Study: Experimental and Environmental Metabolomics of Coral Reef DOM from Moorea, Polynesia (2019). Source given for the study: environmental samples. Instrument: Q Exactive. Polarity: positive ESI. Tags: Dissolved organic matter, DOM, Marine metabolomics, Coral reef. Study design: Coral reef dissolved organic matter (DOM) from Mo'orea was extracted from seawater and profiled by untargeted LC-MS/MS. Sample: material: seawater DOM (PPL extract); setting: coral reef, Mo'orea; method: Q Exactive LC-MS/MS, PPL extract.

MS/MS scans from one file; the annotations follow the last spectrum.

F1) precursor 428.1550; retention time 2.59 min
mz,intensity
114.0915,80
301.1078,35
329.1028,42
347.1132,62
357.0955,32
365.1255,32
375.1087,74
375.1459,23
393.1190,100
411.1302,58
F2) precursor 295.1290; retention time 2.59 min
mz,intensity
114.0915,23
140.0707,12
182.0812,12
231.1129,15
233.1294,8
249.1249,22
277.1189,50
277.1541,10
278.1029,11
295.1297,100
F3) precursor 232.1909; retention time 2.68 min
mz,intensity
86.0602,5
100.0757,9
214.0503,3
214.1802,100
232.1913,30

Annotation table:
F1 (428.1550): Ion formula C19H26NO10+; adduct and structure open.
Peaks:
- 411.1302 C19H23O10+ (NH3 lost)
- 393.1190 C19H21O9+ (H2O + NH3 lost)
- 375.1087 C19H19O8+ (2 H2O + NH3 lost)
- 347.1132 C18H19O7+ (CH7NO3 lost)
- 329.1028 C18H17O6+ (CH9NO4 lost)
- 301.1078 C17H17O5+
F2 (295.1290): Ion formula C14H19N2O5+; adduct and structure open. (p = 1.00).
Peaks:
- 295.1297 precursor
- 278.1029 C14H16NO5+ (NH3 lost)
- 277.1189 C14H17N2O4+ (H2O lost)
- 233.1294 C13H17N2O2+ (CH2O3 lost)
- 231.1129 C13H15N2O2+ (CH2O2 + H2O lost)
- 182.0812 C9H12NO3+
- 140.0707 C7H10NO2+
- 114.0915 C6H12NO+
F3 (232.1909): Likely formula C12H25NO3 ([M+H]+, ion C12H26NO3+). (p = 0.91).
Peaks:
- 232.1913 precursor
- 214.1802 C12H24NO2+ (H2O lost)
- 100.0757 C5H10NO+
- 86.0602 C4H8NO+
Chance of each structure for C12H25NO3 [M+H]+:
- 0.07 CCCCCCCCNC(C(=O)O)C(C)O
- 0.93 other
